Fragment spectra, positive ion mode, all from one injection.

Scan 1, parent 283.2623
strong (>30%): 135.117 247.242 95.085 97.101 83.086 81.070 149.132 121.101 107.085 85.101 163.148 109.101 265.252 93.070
Ion formula C18H35O2+; adduct and structure open. (p = 1.00). RT 338 s.
Peaks: m/z 81.070 C6H9+; m/z 83.086 C6H11+; m/z 85.101 C6H13+ (C12H22O2 lost); m/z 93.070 C7H9+ (C11H26O2 lost); m/z 95.085 C7H11+ (C11H24O2 lost); m/z 97.101 C7H13+ (C11H22O2 lost); m/z 107.085 C8H11+ (C10H24O2 lost); m/z 109.101 C8H13+ (C10H22O2 lost); m/z 121.101 C9H13+ (C9H22O2 lost); m/z 135.117 C10H15+ (C8H20O2 lost); m/z 149.132 C11H17+ (C7H18O2 lost); m/z 247.242 C18H31+ (2 H2O lost); m/z 265.252 C18H33O+ (H2O lost)

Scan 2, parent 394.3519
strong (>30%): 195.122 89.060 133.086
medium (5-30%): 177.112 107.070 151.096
Likely formula C21H44O5 ([M+NH4]+, ion C21H48NO5+). Class: Organooxygen compounds. (p = 0.98). RT 364 s.
Ranked candidates for C21H44O5 [M+NH4]+: 2-[2-[2-(2-tridecoxyethoxy)ethoxy]ethoxy]ethanol, CCCCCCCCCCCCCOCCOCCOCCOCCO 0.13; 2-[2-[2-(2-tridecan-7-yloxyethoxy)ethoxy]ethoxy]ethanol, CCCCCCC(CCCCCC)OCCOCCOCCOCCO 0.06; CCCCCCCCCCCC(C)OCCOCCOCCOCCO (in silico) 0.04; none of these 0.77
Peaks: m/z 107.070 C4H11O3+; m/z 151.096 C6H15O4+; m/z 195.122 C8H19O5+ (C13H29N lost)

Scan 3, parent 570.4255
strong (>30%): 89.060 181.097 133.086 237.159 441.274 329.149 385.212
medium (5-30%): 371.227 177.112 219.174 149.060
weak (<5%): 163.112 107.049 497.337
Best structure, with high confidence: Antioxidant 1024, CC(C)(C)c1cc(CCC(=O)NNC(=O)CCc2cc(C(C)(C)C)c(O)c(C(C)(C)C)c2)cc(C(C)(C)C)c1O (C34H52N2O4, [M+NH4]+). (p = 0.92). RT 358 s.
Ranked candidates for C34H52N2O4 [M+NH4]+: Antioxidant 1024, CC(C)(C)c1cc(CCC(=O)NNC(=O)CCc2cc(C(C)(C)C)c(O)c(C(C)(C)C)c2)cc(C(C)(C)C)c1O 0.92; none of these 0.08
Peaks: m/z 107.049 C7H7O+ hydroxybenzyl; m/z 149.060 C9H9O2+; m/z 163.112 C11H15O+; m/z 181.097 C9H13N2O2+; m/z 219.174 C15H23O+ (*Cc1cc(C(C)(C)C)c(O)c(C(C)(C)C)c1); m/z 237.159 C13H21N2O2+; m/z 329.149 C18H21N2O4+; m/z 385.212 C22H29N2O4+ (C12H27N lost); m/z 441.274 C26H37N2O4+ (C8H19N lost); m/z 497.337 C30H45N2O4+ (C4H11N lost)

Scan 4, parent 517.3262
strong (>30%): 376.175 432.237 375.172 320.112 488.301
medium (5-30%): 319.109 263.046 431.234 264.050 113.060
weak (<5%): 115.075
Unknown. RT 365 s.

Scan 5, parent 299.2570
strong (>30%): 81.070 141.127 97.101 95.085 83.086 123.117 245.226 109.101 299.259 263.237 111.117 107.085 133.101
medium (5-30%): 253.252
Ion formula C18H35O3+; adduct and structure open. (p = 1.00). RT 349 s.
Peaks: m/z 81.070 C6H9+; m/z 83.086 C6H11+; m/z 95.085 C7H11+; m/z 97.101 C7H13+; m/z 107.085 C8H11+ (C10H24O3 lost); m/z 109.101 C8H13+ (C10H22O3 lost); m/z 111.117 C8H15+ (C10H20O3 lost); m/z 123.117 C9H15+ (C9H20O3 lost); m/z 133.101 C10H13+ (C8H22O3 lost); m/z 141.127 C9H17O+ (C9H18O2 lost); m/z 245.226 C18H29+ (3 H2O lost); m/z 253.252 C17H33O+ (CH2O2 lost); m/z 263.237 C18H31O+ (2 H2O lost); m/z 299.259 C18H35O3+ precursor

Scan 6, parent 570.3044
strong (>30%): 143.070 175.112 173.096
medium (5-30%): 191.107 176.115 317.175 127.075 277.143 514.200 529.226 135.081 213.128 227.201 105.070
Likely formula C32H40O8 ([M+NH4]+, ion C32H44NO8+). (p = 0.93). RT 328 s.
Peaks: m/z 105.070 C8H9+; m/z 127.075 C7H11O2+; m/z 135.081 C9H11O+; m/z 143.070 C7H11O3+; m/z 173.096 C12H13O+; m/z 175.112 C12H15O+; m/z 191.107 C12H15O2+; m/z 213.128 C15H17O+; m/z 227.201 C14H27O2+; m/z 277.143 C16H21O4+; m/z 317.175 C19H25O4+

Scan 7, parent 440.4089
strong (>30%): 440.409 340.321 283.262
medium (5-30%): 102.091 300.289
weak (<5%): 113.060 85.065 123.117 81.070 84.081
Likely formula C27H53NO3 ([M+H]+, ion C27H54NO3+). Class: Fatty Acyls. (p = 0.97). RT 344 s.
Ranked candidates for C27H53NO3 [M+H]+: CCCCCCCCCCCCCCCC(=O)OCCN1C(C)(C)CC(O)CC1(C)C (in silico) 0.20; none of these 0.80
Peaks: m/z 81.070 C6H9+; m/z 84.081 C5H10N+; m/z 85.065 C5H9O+; m/z 102.091 C5H12NO+; m/z 113.060 C6H9O2+; m/z 123.117 C9H15+; m/z 283.262 C18H35O2+ (C9H19NO lost); m/z 300.289 C18H38NO2+ (C9H16O lost); m/z 340.321 C21H42NO2+ (C6H12O lost); m/z 440.409 C27H54NO3+ precursor

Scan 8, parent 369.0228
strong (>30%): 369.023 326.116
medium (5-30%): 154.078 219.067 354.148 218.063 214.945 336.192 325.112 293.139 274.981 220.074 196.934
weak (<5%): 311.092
Unknown. RT 336 s.

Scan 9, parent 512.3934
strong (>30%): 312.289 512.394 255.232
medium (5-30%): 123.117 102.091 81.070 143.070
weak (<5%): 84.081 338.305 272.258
Tentative composition C29H54NO6+. (p = 0.77). RT 319 s.
Peaks: m/z 81.070 C6H9+; m/z 84.081 C5H10N+; m/z 102.091 C5H12NO+; m/z 123.117 C9H15+; m/z 143.070 C7H11O3+; m/z 255.232 C16H31O2+; m/z 312.289 C19H38NO2+; m/z 512.394 C29H54NO6+ precursor

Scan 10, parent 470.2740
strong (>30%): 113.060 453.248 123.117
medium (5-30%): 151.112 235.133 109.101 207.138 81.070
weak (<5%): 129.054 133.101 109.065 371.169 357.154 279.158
Likely formula C24H36O8 ([M+NH4]+, ion C24H40NO8+). (p = 0.89). RT 333 s.
Peaks: m/z 81.070 C6H9+; m/z 109.101 C8H13+; m/z 113.060 C6H9O2+; m/z 123.117 C9H15+; m/z 129.054 C6H9O3+; m/z 151.112 C10H15O+; m/z 207.138 C13H19O2+; m/z 235.133 C14H19O3+; m/z 453.248 C24H37O8+ (NH3 lost)

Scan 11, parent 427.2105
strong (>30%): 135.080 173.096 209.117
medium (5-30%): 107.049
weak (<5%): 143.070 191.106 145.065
Ion formula C25H31O6+; adduct and structure open. (p = 0.98). RT 304 s.
Peaks: m/z 107.049 C7H7O+; m/z 135.080 C9H11O+; m/z 173.096 C12H13O+; m/z 209.117 C12H17O3+

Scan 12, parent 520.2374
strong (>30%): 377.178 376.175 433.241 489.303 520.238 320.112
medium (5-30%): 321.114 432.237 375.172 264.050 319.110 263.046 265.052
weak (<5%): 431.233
Unassigned. RT 363 s.

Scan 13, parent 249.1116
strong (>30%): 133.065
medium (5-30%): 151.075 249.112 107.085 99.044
Ion formula C14H17O4+; adduct and structure open. (p = 1.00). RT 345 s.
Peaks: m/z 99.044 C5H7O2+ (C9H10O2 lost); m/z 107.085 C8H11+ (C6H6O4 lost); m/z 133.065 C9H9O+ (C5H8O3 lost); m/z 151.075 C9H11O2+ (C5H6O2 lost); m/z 249.112 C14H17O4+ precursor

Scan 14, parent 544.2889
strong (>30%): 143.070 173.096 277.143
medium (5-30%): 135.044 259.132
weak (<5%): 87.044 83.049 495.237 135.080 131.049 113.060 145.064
Likely formula C30H38O8 ([M+NH4]+, ion C30H42NO8+). (p = 0.96). RT 314 s.
Ranked candidates for C30H38O8 [M+NH4]+: C=C(C)C(=O)OCC(O)COc1ccc(C(C)(C)c2ccc(OCC(COC(=O)C(=C)C)OC)cc2)cc1 (in silico) 0.09; C=C(C)C(=O)OCC(O)COc1ccc(C(C)(C)c2ccc(OCC(COC)OC(=O)C(=C)C)cc2)cc1 (in silico) 0.06; C=C(C)C(=O)OCC(O)COc1ccc(C(C)(C)c2ccc(OCC(O)COC(=O)C(=C)C)cc2C)cc1 0.05; none of these 0.80
Peaks: m/z 135.044 C8H7O2+; m/z 143.070 C7H11O3+; m/z 173.096 C12H13O+; m/z 259.132 C16H19O3+; m/z 277.143 C16H21O4+

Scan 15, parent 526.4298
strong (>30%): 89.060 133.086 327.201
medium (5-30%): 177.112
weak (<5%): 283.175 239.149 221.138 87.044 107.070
Likely formula C27H56O8 ([M+NH4]+, ion C27H60NO8+). Class: Organooxygen compounds. (p = 0.99). RT 359 s.
Ranked candidates for C27H56O8 [M+NH4]+: CCCCCCCCCCCCCOCCOCCOCCOCCOCCOCCOCCO 0.19; CCCCCCCCCCCC(C)OCCOCCOCCOCCOCCOCCOCCO (in silico) 0.10; none of these 0.71
Peaks: m/z 239.149 C10H23O6+; m/z 283.175 C12H27O7+; m/z 327.201 C14H31O8+ (C13H29N lost)

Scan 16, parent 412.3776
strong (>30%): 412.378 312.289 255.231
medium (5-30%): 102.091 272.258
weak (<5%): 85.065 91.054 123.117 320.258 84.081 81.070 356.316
Likely formula C25H49NO3 ([M+H]+, ion C25H50NO3+). Class: Fatty Acyls. (p = 0.90). RT 310 s.
Ranked candidates for C25H49NO3 [M+H]+: CCCCCCCCCCCCCC(=O)OCCN1C(C)(C)CC(O)CC1(C)C (in silico) 0.18; none of these 0.82
Peaks: m/z 85.065 C5H9O+; m/z 91.054 C7H7+; m/z 102.091 C5H12NO+; m/z 123.117 C9H15+; m/z 255.231 C16H31O2+ (C9H19NO lost); m/z 272.258 C16H34NO2+ (C9H16O lost); m/z 312.289 C19H38NO2+ (C6H12O lost); m/z 412.378 C25H50NO3+ precursor

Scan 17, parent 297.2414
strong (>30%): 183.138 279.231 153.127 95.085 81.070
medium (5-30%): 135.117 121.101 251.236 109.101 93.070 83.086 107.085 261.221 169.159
Likely formula C18H32O3 ([M+H]+, ion C18H33O3+). (p = 0.82). RT 334 s.
Peaks: m/z 81.070 C6H9+; m/z 83.086 C6H11+; m/z 93.070 C7H9+; m/z 95.085 C7H11+; m/z 107.085 C8H11+ (C10H22O3 lost); m/z 109.101 C8H13+ (C10H20O3 lost); m/z 121.101 C9H13+ (C9H20O3 lost); m/z 135.117 C10H15+ (C8H18O3 lost); m/z 153.127 C10H17O+ (C8H16O2 lost); m/z 169.159 C11H21O+ (C7H12O2 lost); m/z 183.138 C11H19O2+ (C7H14O lost); m/z 251.236 C17H31O+ (CH2O2 lost); m/z 261.221 C18H29O+ (2 H2O lost); m/z 279.231 C18H31O2+ (H2O lost)

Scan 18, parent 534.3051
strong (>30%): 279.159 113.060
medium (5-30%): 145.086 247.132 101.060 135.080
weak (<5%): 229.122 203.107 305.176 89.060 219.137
Likely formula C29H40O8 ([M+NH4]+, ion C29H44NO8+). Class: Benzene and substituted derivatives. (p = 0.97). RT 345 s.
Peaks: m/z 101.060 C5H9O2+; m/z 113.060 C6H9O2+; m/z 135.080 C9H11O+; m/z 145.086 C7H13O3+; m/z 247.132 C15H19O3+; m/z 279.159 C16H23O4+

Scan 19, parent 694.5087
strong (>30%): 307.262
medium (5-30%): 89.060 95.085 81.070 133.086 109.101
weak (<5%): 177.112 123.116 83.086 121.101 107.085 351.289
Likely formula C36H68O11 ([M+NH4]+, ion C36H72NO11+). (p = 0.93). RT 380 s.
Ranked candidates for C36H68O11 [M+NH4]+: CCCCCC=CCC=CCCCCCCCC(=O)OCCOCCOCCOCCOCCOCCOCCOCCOCCO (in silico) 0.22; none of these 0.78
Peaks: m/z 81.070 C6H9+; m/z 89.060 C4H9O2+; m/z 95.085 C7H11+; m/z 109.101 C8H13+; m/z 133.086 C6H13O3+; m/z 307.262 C20H35O2+

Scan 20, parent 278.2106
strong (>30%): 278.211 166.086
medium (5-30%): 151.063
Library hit: 2-Ethylhexyl 4-(dimethylamino)benzoate; C17H27NO2; [M+H]+; N(C)(C)c1ccc(C(=O)OCC(CC)CCCC)cc1. Alternative with the same formula: Terbucarb (CNC(=O)Oc1c(C(C)(C)C)cc(C)cc1C(C)(C)C). RT 378 s.
Peaks: m/z 151.063 C8H9NO2+•; m/z 166.086 C9H12NO2+ (C8H16 lost); m/z 278.211 C17H28NO2+ precursor

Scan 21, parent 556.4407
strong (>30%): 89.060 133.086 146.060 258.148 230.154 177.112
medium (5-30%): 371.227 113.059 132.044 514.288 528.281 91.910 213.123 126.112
Ion formula C28H62NO9+; adduct and structure open. (p = 1.00). RT 341 s.
Peaks: m/z 89.060 C4H9O2+; m/z 113.059 C6H9O2+; m/z 133.086 C6H13O3+; m/z 177.112 C8H17O4+; m/z 230.154 C15H20NO+; m/z 371.227 C16H35O9+ (C12H27N lost)

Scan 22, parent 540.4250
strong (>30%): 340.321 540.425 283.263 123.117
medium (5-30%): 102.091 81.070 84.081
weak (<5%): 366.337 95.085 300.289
Ion formula C31H58NO6+; adduct and structure open. (p = 0.99). RT 351 s.
Peaks: m/z 81.070 C6H9+; m/z 84.081 C5H10N+; m/z 102.091 C5H12NO+; m/z 123.117 C9H15+; m/z 283.263 C18H35O2+; m/z 340.321 C21H42NO2+; m/z 540.425 C31H58NO6+ precursor

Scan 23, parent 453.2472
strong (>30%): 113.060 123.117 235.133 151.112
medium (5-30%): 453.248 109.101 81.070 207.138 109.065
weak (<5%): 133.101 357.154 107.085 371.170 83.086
Ion formula C24H37O8+; adduct and structure open. (p = 0.95). RT 333 s.
Peaks: m/z 81.070 C6H9+; m/z 107.085 C8H11+; m/z 109.065 C7H9O+; m/z 109.101 C8H13+; m/z 113.060 C6H9O2+; m/z 123.117 C9H15+; m/z 133.101 C10H13+; m/z 151.112 C10H15O+; m/z 207.138 C13H19O2+; m/z 235.133 C14H19O3+; m/z 357.154 C17H25O8+ (C7H12 lost); m/z 371.170 C18H27O8+ (C6H10 lost); m/z 453.248 C24H37O8+ precursor

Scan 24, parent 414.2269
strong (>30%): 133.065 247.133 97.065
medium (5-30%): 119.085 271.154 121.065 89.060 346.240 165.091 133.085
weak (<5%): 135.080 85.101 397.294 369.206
Ion formula C24H32NO5+; adduct and structure open. (p = 0.96). RT 339 s.
Peaks: m/z 97.065 C6H9O+; m/z 119.085 C9H11+; m/z 121.065 C8H9O+; m/z 133.065 C9H9O+; m/z 165.091 C10H13O2+; m/z 247.133 C15H19O3+ (C9H13NO2 lost); m/z 271.154 C14H23O5+ (C10H9N lost)

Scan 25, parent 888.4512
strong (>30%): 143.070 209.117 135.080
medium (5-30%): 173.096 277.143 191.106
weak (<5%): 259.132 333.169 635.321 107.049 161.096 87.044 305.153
Likely formula C50H62O13 ([M+NH4]+, ion C50H66NO13+). Class: Benzene and substituted derivatives. (p = 0.90). RT 335 s.
Ranked candidates for C50H62O13 [M+NH4]+: C=C(C)C(=O)OCC(O)COc1ccc(C(C)(C)c2ccc(OCC(O)COCC(O)COc3ccc(C(C)(C)c4ccc(OCC(O)COC(=O)C(=C)C)cc4)cc3)cc2)cc1 (in silico) 0.16; CC=CC(=O)OCC(O)COc1ccc(C(C)(C)c2ccc(OCC(O)COCC(O)COc3ccc(C(C)(C)c4ccc(OCC(O)COC(=O)C=CC)cc4)cc3)cc2)cc1 (in silico) 0.05; none of these 0.79
Peaks: m/z 135.080 C9H11O+; m/z 143.070 C7H11O3+; m/z 173.096 C12H13O+; m/z 191.106 C12H15O2+; m/z 209.117 C12H17O3+; m/z 259.132 C16H19O3+; m/z 277.143 C16H21O4+

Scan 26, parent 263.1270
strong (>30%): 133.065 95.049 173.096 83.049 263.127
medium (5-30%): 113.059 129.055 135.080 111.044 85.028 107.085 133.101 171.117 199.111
Ion formula C15H19O4+; adduct and structure open. (p = 1.00). RT 328 s.
Peaks: m/z 83.049 C5H7O+ (C10H12O3 lost); m/z 85.028 C4H5O2+ (C11H14O2 lost); m/z 95.049 C6H7O+ (C9H12O3 lost); m/z 107.085 C8H11+ (C7H8O4 lost); m/z 111.044 C6H7O2+ (C9H12O2 lost); m/z 113.059 C6H9O2+ (C9H10O2 lost); m/z 129.055 C6H9O3+ (C9H10O lost); m/z 133.065 C9H9O+ (C6H10O3 lost); m/z 133.101 C10H13+ (C5H6O4 lost); m/z 135.080 C9H11O+ (C6H8O3 lost); m/z 171.117 C13H15+ (C2H4O4 lost); m/z 173.096 C12H13O+ (C3H6O3 lost); m/z 199.111 C14H15O+ (CH2O2 + H2O lost); m/z 263.127 C15H19O4+ precursor

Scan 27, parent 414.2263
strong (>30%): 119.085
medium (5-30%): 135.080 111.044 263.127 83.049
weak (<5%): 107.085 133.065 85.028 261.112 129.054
Ion formula C24H32NO5+; adduct and structure open. (p = 0.96). RT 315 s.
Peaks: m/z 83.049 C5H7O+; m/z 107.085 C8H11+; m/z 111.044 C6H7O2+; m/z 119.085 C9H11+; m/z 135.080 C9H11O+; m/z 263.127 C15H19O4+ (C9H13NO lost)

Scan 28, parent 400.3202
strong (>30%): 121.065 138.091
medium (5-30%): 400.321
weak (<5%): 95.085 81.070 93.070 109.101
[M+H]+ of FA 18:2 amide of tyramine, C26H41NO2; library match, given at the level the spectrum supports. RT 371 s.
Peaks: m/z 81.070 C6H9+; m/z 93.070 C7H9+; m/z 95.085 C7H11+; m/z 109.101 C8H13+; m/z 121.065 C8H9O+; m/z 138.091 C8H12NO+; m/z 400.321 C26H42NO2+ precursor

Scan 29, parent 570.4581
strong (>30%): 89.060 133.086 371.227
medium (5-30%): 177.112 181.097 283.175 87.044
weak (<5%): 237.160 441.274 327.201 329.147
Likely formula C29H60O9 ([M+NH4]+, ion C29H64NO9+). (p = 0.95). RT 359 s.
Ranked candidates for C29H60O9 [M+NH4]+: CCCCCCCCCCCC(C)OCCOCCOCCOCCOCCOCCOCCOCCO 0.26; CCCCCCCCCCCCCOCCOCCOCCOCCOCCOCCOCCOCCO 0.14; CCCCCCCCCCC(CC)OCCOCCOCCOCCOCCOCCOCCOCCO (in silico) 0.04; CCCCCCC(CCCCCC)OCCOCCOCCOCCOCCOCCOCCOCCO (in silico) 0.03; none of these 0.53
Peaks: m/z 87.044 C4H7O2+; m/z 89.060 C4H9O2+; m/z 133.086 C6H13O3+; m/z 177.112 C8H17O4+; m/z 283.175 C12H27O7+; m/z 371.227 C16H35O9+ (C13H29N lost)

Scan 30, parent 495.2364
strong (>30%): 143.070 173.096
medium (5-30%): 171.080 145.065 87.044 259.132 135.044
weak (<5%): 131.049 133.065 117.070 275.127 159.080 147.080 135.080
Ion formula C29H35O7+; adduct and structure open. (p = 1.00). RT 313 s.
Peaks: m/z 87.044 C4H7O2+; m/z 135.044 C8H7O2+; m/z 143.070 C7H11O3+; m/z 145.065 C10H9O+; m/z 171.080 C12H11O+; m/z 173.096 C12H13O+; m/z 259.132 C16H19O3+

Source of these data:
Organism or sample type: Homo sapiens
MS platform: Q Exactive
Study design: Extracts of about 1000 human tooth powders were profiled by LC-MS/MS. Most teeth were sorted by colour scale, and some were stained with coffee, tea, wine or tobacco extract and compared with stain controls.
Sample metadata: clinical group: no disease reported; method: C18 reverse phase, ESI positive, Q Exactive; material: tooth powder; extract: methanol-water (1:1)
Title: phase2 1000 teeth
Keywords: Teeth, Stains
MassIVE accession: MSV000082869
